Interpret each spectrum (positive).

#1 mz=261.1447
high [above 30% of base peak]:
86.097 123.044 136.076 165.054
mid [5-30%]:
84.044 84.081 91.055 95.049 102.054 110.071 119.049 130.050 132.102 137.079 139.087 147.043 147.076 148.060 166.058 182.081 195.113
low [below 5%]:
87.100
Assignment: Ion C11H21N2O5+, likely [M+H]+ of C11H20N2O5; structure open. Likely class: Carboxylic acids and derivatives. Confidence 0.98. Retention time: 22 s.
Annotated peaks: 84.044: C4H6NO+; 84.081: C5H10N+; 86.097: C5H12N+; 91.055: C7H7+; 95.049: C6H7O+; 102.054: C4H8NO2+; 119.049: C8H7O+; 123.044: C7H7O2+; 130.050: C5H8NO3+; 132.102: C6H14NO2+; 136.076: C8H10NO+; 139.087: C7H11N2O+; 147.043: C9H7O2+; 147.076: C5H11N2O3+; 148.060: C5H10NO4+; 165.054: C9H9O3+; 182.081: C9H12NO3+; 195.113: C10H15N2O2+

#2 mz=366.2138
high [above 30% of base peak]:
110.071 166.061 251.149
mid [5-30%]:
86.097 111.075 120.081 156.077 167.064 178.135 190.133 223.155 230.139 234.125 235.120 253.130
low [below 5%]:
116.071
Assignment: Ion C17H28N5O4+, likely [M+H]+ of C17H27N5O4; structure open. Confidence 0.99. Retention time: 29 s.
Ranked candidates for C17H27N5O4 [M+H]+: 0.47 CC(C)CC(N)C(=O)NC(Cc1cnc[nH]1)C(=O)N1CCCC1C(=O)O; 0.11 CCC(C)C(N)C(=O)NC(Cc1cnc[nH]1)C(=O)N1CCCC1C(=O)O; 0.42 something else
Annotated peaks: 86.097: C5H12N+; 110.071: C5H8N3+; 116.071: C5H10NO2+; 120.081: C8H10N+; 156.077: C6H10N3O2+; 166.061: C7H8N3O2+; 178.135: C10H16N3+; 190.133: C11H16N3+; 223.155: C11H19N4O+; 235.120: C11H15N4O2+; 251.149: C12H19N4O2+; 253.130: C11H17N4O3+

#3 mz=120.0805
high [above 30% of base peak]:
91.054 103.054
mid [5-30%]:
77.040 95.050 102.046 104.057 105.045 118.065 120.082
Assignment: The ion is C8H10N+. Possibly formed in the source. Confidence 1.00. Retention time: 31 s.
Annotated peaks: 77.040: C6H5+; 91.054: C7H7+; 103.054: C8H7+; 120.082: precursor

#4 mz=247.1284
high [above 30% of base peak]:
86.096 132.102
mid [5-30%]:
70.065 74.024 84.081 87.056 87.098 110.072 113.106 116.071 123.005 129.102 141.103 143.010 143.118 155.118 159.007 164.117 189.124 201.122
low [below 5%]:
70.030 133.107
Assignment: The ion is C10H19N2O5+. Confidence 0.91. Retention time: 44 s.
Annotated peaks: 70.030: C3H4NO+; 70.065: C4H8N+; 74.024: C2H4NO2+; 84.081: C5H10N+; 86.096: C5H12N+; 87.056: C3H7N2O+; 116.071: C5H10NO2+; 132.102: C6H14NO2+; 141.103: C7H13N2O+; 143.118: C7H15N2O+; 155.118: C8H15N2O+; 189.124: C8H17N2O3+; 201.122: C9H17N2O3+

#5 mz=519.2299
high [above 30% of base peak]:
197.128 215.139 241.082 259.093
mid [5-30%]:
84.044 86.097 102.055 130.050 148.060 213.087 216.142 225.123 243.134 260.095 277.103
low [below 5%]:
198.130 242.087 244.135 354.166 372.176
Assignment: Ion C21H35N4O11+, likely [M+H]+ of C21H34N4O11; structure open. Confidence 0.99. Retention time: 49 s.
Ranked candidates for C21H34N4O11 [M+H]+: 0.15 CC(C)CC(NC(=O)C(N)CCC(=O)O)C(=O)NC(CCC(=O)O)C(=O)NC(CCC(=O)O)C(=O)O (in silico); 0.85 something else
Annotated peaks: 84.044: C4H6NO+; 86.097: C5H12N+; 102.055: C4H8NO2+; 130.050: C5H8NO3+; 148.060: C5H10NO4+; 197.128: C10H17N2O2+; 213.087: C9H13N2O4+; 215.139: C10H19N2O3+; 225.123: C11H17N2O3+; 241.082: C10H13N2O5+; 243.134: C11H19N2O4+; 259.093: C10H15N2O6+; 277.103: C10H17N2O7+; 354.166: C16H24N3O6+; 372.176: C16H26N3O7+

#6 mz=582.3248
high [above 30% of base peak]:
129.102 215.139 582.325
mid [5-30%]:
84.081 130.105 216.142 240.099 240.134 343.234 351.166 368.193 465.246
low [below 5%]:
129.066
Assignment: Ion C26H44N7O8+, likely [M+H]+ of C26H43N7O8; structure open. Confidence 0.98. Retention time: 49 s.
Annotated peaks: 84.081: C5H10N+; 129.066: C5H9N2O2+; 215.139: C10H19N2O3+; 240.134: C11H18N3O3+; 343.234: C16H31N4O4+; 351.166: C16H23N4O5+; 368.193: C16H26N5O5+; 582.325: precursor

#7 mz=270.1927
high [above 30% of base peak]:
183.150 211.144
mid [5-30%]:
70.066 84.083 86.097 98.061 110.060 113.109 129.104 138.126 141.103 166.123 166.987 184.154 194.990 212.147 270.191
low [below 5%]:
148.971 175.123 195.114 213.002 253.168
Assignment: Ion C12H24N5O2+, likely [M+H]+ of C12H23N5O2; structure open. Likely class: Carboxylic acids and derivatives. Confidence 0.96. Retention time: 54 s.
Ranked candidates for C12H23N5O2 [M+H]+: 0.44 cyclo(L-Leu-Arg), CC(C)CC1NC(=O)C(CCCNC(=N)N)NC1=O; 0.07 CCC(C)C1NC(=O)C(CCCNC(=N)N)NC1=O (in silico); 0.49 something else
Annotated peaks: 70.066: C4H8N+; 86.097: C5H12N+; 98.061: C5H8NO+; 110.060: C6H8NO+; 141.103: C7H13N2O+; 166.123: C10H16NO+; 175.123: C11H15N2+; 183.150: C10H19N2O+; 195.114: C10H15N2O2+; 211.144: C11H19N2O2+; 270.191: precursor

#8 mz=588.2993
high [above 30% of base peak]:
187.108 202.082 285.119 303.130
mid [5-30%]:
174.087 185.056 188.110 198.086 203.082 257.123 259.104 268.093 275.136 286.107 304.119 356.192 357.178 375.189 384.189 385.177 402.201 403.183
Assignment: Ion C24H42N7O10+, likely [M+H]+ of C24H41N7O10; structure open. Likely class: Carboxylic acids and derivatives. Confidence 0.93. Retention time: 57 s.
Annotated peaks: 174.087: C6H12N3O3+; 187.108: C8H15N2O3+; 198.086: C8H12N3O3+; 203.082: C11H11N2O2+; 259.104: C9H15N4O5+; 275.136: C10H19N4O5+; 357.178: C15H25N4O6+; 385.177: C21H25N2O5+; 403.183: C16H27N4O8+

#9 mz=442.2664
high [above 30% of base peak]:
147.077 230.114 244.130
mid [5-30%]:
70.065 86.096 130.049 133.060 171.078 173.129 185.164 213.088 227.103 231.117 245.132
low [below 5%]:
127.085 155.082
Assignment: Ion C20H36N5O6+, likely [M+H]+ of C20H35N5O6; structure open. Confidence 0.92. Retention time: 58 s.
Ranked candidates for C20H35N5O6 [M+H]+: 0.08 CCC(C)C(N)C(=O)NC(C(=O)N1CCCC1C(=O)NC(CC(N)=O)C(=O)O)C(C)C (in silico); 0.04 CC(C)CC(N)C(=O)NC(C(=O)N1CCCC1C(=O)NC(CC(N)=O)C(=O)O)C(C)C (in silico); 0.88 something else
Annotated peaks: 70.065: C4H8N+; 86.096: C5H12N+; 130.049: C5H8NO3+; 133.060: C4H9N2O3+; 147.077: C5H11N2O3+; 155.082: C7H11N2O2+; 171.078: C7H11N2O3+; 173.129: C8H17N2O2+; 185.164: C10H21N2O+; 213.088: C9H13N2O4+; 227.103: C10H15N2O4+; 230.114: C9H16N3O4+; 244.130: C10H18N3O4+

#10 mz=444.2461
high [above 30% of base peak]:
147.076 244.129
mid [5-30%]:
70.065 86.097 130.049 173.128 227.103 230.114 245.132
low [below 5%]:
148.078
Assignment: Ion C19H34N5O7+, likely [M+H]+ of C19H33N5O7; structure open. Confidence 0.99. Retention time: 59 s.
Ranked candidates for C19H33N5O7 [M+H]+: 0.13 CCC(C)C(NC(=O)C(N)CO)C(=O)N1CCCC1C(=O)NC(CCC(N)=O)C(=O)O (in silico); 0.06 CC(C)CC(NC(=O)C(N)CO)C(=O)N1CCCC1C(=O)NC(CCC(N)=O)C(=O)O (in silico); 0.81 something else
Annotated peaks: 70.065: C4H8N+; 86.097: C5H12N+; 130.049: C5H8NO3+; 147.076: C5H11N2O3+; 173.128: C8H17N2O2+; 227.103: C10H15N2O4+; 230.114: C9H16N3O4+; 244.129: C10H18N3O4+

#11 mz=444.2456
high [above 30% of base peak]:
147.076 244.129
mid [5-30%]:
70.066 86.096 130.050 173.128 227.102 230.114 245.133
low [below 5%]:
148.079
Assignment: Ion C19H34N5O7+, likely [M+H]+ of C19H33N5O7; structure open. Confidence 0.99. Retention time: 60 s.
Ranked candidates for C19H33N5O7 [M+H]+: 0.13 CCC(C)C(NC(=O)C(N)CO)C(=O)N1CCCC1C(=O)NC(CCC(N)=O)C(=O)O (in silico); 0.06 CC(C)CC(NC(=O)C(N)CO)C(=O)N1CCCC1C(=O)NC(CCC(N)=O)C(=O)O (in silico); 0.81 something else
Annotated peaks: 70.066: C4H8N+; 86.096: C5H12N+; 130.050: C5H8NO3+; 147.076: C5H11N2O3+; 173.128: C8H17N2O2+; 227.102: C10H15N2O4+; 230.114: C9H16N3O4+; 244.129: C10H18N3O4+

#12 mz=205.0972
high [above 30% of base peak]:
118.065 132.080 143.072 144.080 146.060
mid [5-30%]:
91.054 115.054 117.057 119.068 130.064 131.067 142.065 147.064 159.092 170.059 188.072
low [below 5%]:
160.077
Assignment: C11H12N2O2, seen as [M+H]+. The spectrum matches Tryptophan, NC(Cc1c[nH]c2ccccc12)C(=O)O (MSI level 2). Retention time: 61 s.
Annotated peaks: 91.054: C7H7+; 115.054: C9H7+; 117.057: C8H7N+•; 118.065: C8H8N+ (*c1c[nH]c2ccccc12); 130.064: C9H8N+ indolylmethyl (quinolinium); 132.080: C9H10N+ (*Cc1c[nH]c2ccccc12); 142.065: C10H8N+; 143.072: C10H9N+•; 144.080: C10H10N+; 146.060: C9H8NO+; 159.092: C10H11N2+ tryptophan immonium; 170.059: C11H8NO+

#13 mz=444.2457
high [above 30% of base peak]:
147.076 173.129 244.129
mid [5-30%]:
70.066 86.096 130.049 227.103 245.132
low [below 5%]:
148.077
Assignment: Ion C19H34N5O7+, likely [M+H]+ of C19H33N5O7; structure open. Confidence 0.99. Retention time: 62 s.
Ranked candidates for C19H33N5O7 [M+H]+: 0.13 CCC(C)C(NC(=O)C(N)CO)C(=O)N1CCCC1C(=O)NC(CCC(N)=O)C(=O)O (in silico); 0.06 CC(C)CC(NC(=O)C(N)CO)C(=O)N1CCCC1C(=O)NC(CCC(N)=O)C(=O)O (in silico); 0.81 something else
Annotated peaks: 70.066: C4H8N+; 86.096: C5H12N+; 130.049: C5H8NO3+; 147.076: C5H11N2O3+; 173.129: C8H17N2O2+; 227.103: C10H15N2O4+; 244.129: C10H18N3O4+

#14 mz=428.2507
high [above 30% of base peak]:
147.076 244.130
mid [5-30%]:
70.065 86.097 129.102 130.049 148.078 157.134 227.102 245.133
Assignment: Ion C19H34N5O6+, likely [M+H]+ of C19H33N5O6; structure open. Likely class: Polypeptides. Confidence 0.98. Retention time: 63 s.
Ranked candidates for C19H33N5O6 [M+H]+: 0.13 CCC(C)C(NC(=O)C(C)N)C(=O)N1CCCC1C(=O)NC(CCC(N)=O)C(=O)O (in silico); 0.08 CC(C)CC(NC(=O)C(C)N)C(=O)N1CCCC1C(=O)NC(CCC(N)=O)C(=O)O (in silico); 0.79 something else
Annotated peaks: 70.065: C4H8N+; 86.097: C5H12N+; 130.049: C5H8NO3+; 147.076: C5H11N2O3+; 157.134: C8H17N2O+; 227.102: C10H15N2O4+; 244.130: C10H18N3O4+

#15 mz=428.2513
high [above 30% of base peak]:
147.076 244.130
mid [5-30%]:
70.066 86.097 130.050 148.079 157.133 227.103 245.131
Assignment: Ion C19H34N5O6+, likely [M+H]+ of C19H33N5O6; structure open. Confidence 0.97. Retention time: 64 s.
Ranked candidates for C19H33N5O6 [M+H]+: 0.14 CCC(C)C(NC(=O)C(C)N)C(=O)N1CCCC1C(=O)NC(CCC(N)=O)C(=O)O (in silico); 0.09 CC(C)CC(NC(=O)C(C)N)C(=O)N1CCCC1C(=O)NC(CCC(N)=O)C(=O)O (in silico); 0.77 something else
Annotated peaks: 70.066: C4H8N+; 86.097: C5H12N+; 130.050: C5H8NO3+; 147.076: C5H11N2O3+; 157.133: C8H17N2O+; 227.103: C10H15N2O4+; 244.130: C10H18N3O4+

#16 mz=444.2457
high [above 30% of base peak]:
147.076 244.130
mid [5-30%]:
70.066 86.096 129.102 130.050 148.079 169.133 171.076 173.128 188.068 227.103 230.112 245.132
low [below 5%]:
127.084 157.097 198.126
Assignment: Ion C19H34N5O7+, likely [M+H]+ of C19H33N5O7; structure open. Confidence 0.96. Retention time: 64 s.
Ranked candidates for C19H33N5O7 [M+H]+: 0.13 CCC(C)C(NC(=O)C(N)CO)C(=O)N1CCCC1C(=O)NC(CCC(N)=O)C(=O)O (in silico); 0.06 CC(C)CC(NC(=O)C(N)CO)C(=O)N1CCCC1C(=O)NC(CCC(N)=O)C(=O)O (in silico); 0.81 something else
Annotated peaks: 70.066: C4H8N+; 86.096: C5H12N+; 130.050: C5H8NO3+; 147.076: C5H11N2O3+; 157.097: C7H13N2O2+; 169.133: C9H17N2O+; 171.076: C7H11N2O3+; 173.128: C8H17N2O2+; 227.103: C10H15N2O4+; 230.112: C9H16N3O4+; 244.130: C10H18N3O4+

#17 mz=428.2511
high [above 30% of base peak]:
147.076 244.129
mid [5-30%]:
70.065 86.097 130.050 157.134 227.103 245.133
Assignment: Ion C19H34N5O6+, likely [M+H]+ of C19H33N5O6; structure open. Likely class: Polypeptides. Confidence 0.99. Retention time: 66 s.
Ranked candidates for C19H33N5O6 [M+H]+: 0.10 CCC(C)C(NC(=O)C(C)N)C(=O)N1CCCC1C(=O)NC(CCC(N)=O)C(=O)O (in silico); 0.07 CC(C)CC(NC(=O)C(C)N)C(=O)N1CCCC1C(=O)NC(CCC(N)=O)C(=O)O (in silico); 0.83 something else
Annotated peaks: 70.065: C4H8N+; 86.097: C5H12N+; 130.050: C5H8NO3+; 147.076: C5H11N2O3+; 157.134: C8H17N2O+; 227.103: C10H15N2O4+; 244.129: C10H18N3O4+

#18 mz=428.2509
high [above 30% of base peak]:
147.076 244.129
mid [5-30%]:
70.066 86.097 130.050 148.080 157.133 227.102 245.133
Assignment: Ion C19H34N5O6+, likely [M+H]+ of C19H33N5O6; structure open. Likely class: Polypeptides. Confidence 0.97. Retention time: 68 s.
Ranked candidates for C19H33N5O6 [M+H]+: 0.14 CCC(C)C(NC(=O)C(C)N)C(=O)N1CCCC1C(=O)NC(CCC(N)=O)C(=O)O (in silico); 0.09 CC(C)CC(NC(=O)C(C)N)C(=O)N1CCCC1C(=O)NC(CCC(N)=O)C(=O)O (in silico); 0.77 something else
Annotated peaks: 70.066: C4H8N+; 86.097: C5H12N+; 130.050: C5H8NO3+; 147.076: C5H11N2O3+; 157.133: C8H17N2O+; 227.102: C10H15N2O4+; 244.129: C10H18N3O4+

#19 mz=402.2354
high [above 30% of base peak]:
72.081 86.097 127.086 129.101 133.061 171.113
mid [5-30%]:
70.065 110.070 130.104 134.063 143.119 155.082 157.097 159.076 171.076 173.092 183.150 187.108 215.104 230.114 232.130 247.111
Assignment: Ion C17H32N5O6+, likely [M+H]+ of C17H31N5O6; structure open. Confidence 0.96. Retention time: 72 s.
Ranked candidates for C17H31N5O6 [M+H]+: 0.06 CC(C)CC(N)C(=O)NCC(=O)NC(C(=O)NC(CC(N)=O)C(=O)O)C(C)C (in silico); 0.04 CCC(C)C(N)C(=O)NCC(=O)NC(C(=O)NC(CC(N)=O)C(=O)O)C(C)C (in silico); 0.90 something else
Annotated peaks: 70.065: C4H8N+; 72.081: C4H10N+; 86.097: C5H12N+; 127.086: C6H11N2O+; 133.061: C4H9N2O3+; 143.119: C7H15N2O+; 155.082: C7H11N2O2+; 157.097: C7H13N2O2+; 159.076: C6H11N2O3+; 171.076: C7H11N2O3+; 171.113: C8H15N2O2+; 173.092: C7H13N2O3+; 183.150: C10H19N2O+; 187.108: C8H15N2O3+; 215.104: C9H15N2O4+; 230.114: C9H16N3O4+; 232.130: C9H18N3O4+

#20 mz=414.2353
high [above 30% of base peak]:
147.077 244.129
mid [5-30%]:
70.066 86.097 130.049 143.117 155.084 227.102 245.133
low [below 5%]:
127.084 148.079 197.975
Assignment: Ion C18H32N5O6+, likely [M+H]+ of C18H31N5O6; structure open. Likely class: Polypeptides. Confidence 0.97. Retention time: 72 s.
Ranked candidates for C18H31N5O6 [M+H]+: 0.06 CC(C)CC(NC(=O)CN)C(=O)N1CCCC1C(=O)NC(CCC(N)=O)C(=O)O (in silico); 0.05 CCC(C)C(NC(=O)CN)C(=O)N1CCCC1C(=O)NC(CCC(N)=O)C(=O)O (in silico); 0.89 something else
Annotated peaks: 70.066: C4H8N+; 86.097: C5H12N+; 130.049: C5H8NO3+; 143.117: C7H15N2O+; 147.077: C5H11N2O3+; 155.084: C12H11+; 227.102: C10H15N2O4+; 244.129: C10H18N3O4+

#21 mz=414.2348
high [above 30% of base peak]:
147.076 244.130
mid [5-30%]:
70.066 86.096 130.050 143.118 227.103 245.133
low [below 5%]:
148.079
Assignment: Ion C18H32N5O6+, likely [M+H]+ of C18H31N5O6; structure open. Likely class: Polypeptides. Confidence 0.97. Retention time: 73 s.
Ranked candidates for C18H31N5O6 [M+H]+: 0.06 CC(C)CC(NC(=O)CN)C(=O)N1CCCC1C(=O)NC(CCC(N)=O)C(=O)O (in silico); 0.05 CCC(C)C(NC(=O)CN)C(=O)N1CCCC1C(=O)NC(CCC(N)=O)C(=O)O (in silico); 0.89 something else
Annotated peaks: 70.066: C4H8N+; 86.096: C5H12N+; 130.050: C5H8NO3+; 143.118: C7H15N2O+; 147.076: C5H11N2O3+; 227.103: C10H15N2O4+; 244.130: C10H18N3O4+

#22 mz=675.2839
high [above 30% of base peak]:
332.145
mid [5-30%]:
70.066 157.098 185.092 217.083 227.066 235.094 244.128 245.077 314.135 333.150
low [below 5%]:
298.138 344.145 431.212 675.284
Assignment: Ion C27H43N6O14+, likely [M+H]+ of C27H42N6O14; structure open. Confidence 0.97. Retention time: 74 s.
Annotated peaks: 70.066: C4H8N+; 157.098: C7H13N2O2+; 185.092: C8H13N2O3+; 298.138: C13H20N3O5+; 314.135: C13H20N3O6+; 675.284: precursor

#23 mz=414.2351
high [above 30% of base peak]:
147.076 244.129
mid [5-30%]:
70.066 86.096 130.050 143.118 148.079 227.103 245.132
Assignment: Ion C18H32N5O6+, likely [M+H]+ of C18H31N5O6; structure open. Likely class: Polypeptides. Confidence 0.98. Retention time: 77 s.
Ranked candidates for C18H31N5O6 [M+H]+: 0.06 CC(C)CC(NC(=O)CN)C(=O)N1CCCC1C(=O)NC(CCC(N)=O)C(=O)O (in silico); 0.05 CCC(C)C(NC(=O)CN)C(=O)N1CCCC1C(=O)NC(CCC(N)=O)C(=O)O (in silico); 0.89 something else
Annotated peaks: 70.066: C4H8N+; 86.096: C5H12N+; 130.050: C5H8NO3+; 143.118: C7H15N2O+; 147.076: C5H11N2O3+; 227.103: C10H15N2O4+; 244.129: C10H18N3O4+

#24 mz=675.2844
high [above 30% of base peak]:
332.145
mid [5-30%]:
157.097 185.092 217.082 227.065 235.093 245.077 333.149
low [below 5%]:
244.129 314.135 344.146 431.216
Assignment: Ion C27H43N6O14+, likely [M+H]+ of C27H42N6O14; structure open. Confidence 0.99. Retention time: 77 s.
Annotated peaks: 157.097: C7H13N2O2+; 185.092: C8H13N2O3+; 227.065: C9H11N2O5+; 244.129: C10H18N3O4+; 314.135: C13H20N3O6+; 344.146: C14H22N3O7+

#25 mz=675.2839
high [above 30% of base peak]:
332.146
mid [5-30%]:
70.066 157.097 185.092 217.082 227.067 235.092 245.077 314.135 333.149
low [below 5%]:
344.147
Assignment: Ion C27H43N6O14+, likely [M+H]+ of C27H42N6O14; structure open. Confidence 0.99. Retention time: 79 s.
Annotated peaks: 70.066: C4H8N+; 157.097: C7H13N2O2+; 185.092: C8H13N2O3+; 314.135: C13H20N3O6+; 332.146: C13H22N3O7+

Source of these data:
Organism or sample type: Akkermansia muciniphila
MS platform: impact HD
Study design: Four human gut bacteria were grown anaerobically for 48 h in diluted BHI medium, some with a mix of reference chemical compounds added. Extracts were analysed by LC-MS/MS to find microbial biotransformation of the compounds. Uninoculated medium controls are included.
Extract: methanol-water (1:1)
Treatment: no compound mix (control)
Material: bacterial culture
Setting: anaerobic
Strain: ATCC BAA-835
Medium: diluted BHI
Time: 48 h
Dataset: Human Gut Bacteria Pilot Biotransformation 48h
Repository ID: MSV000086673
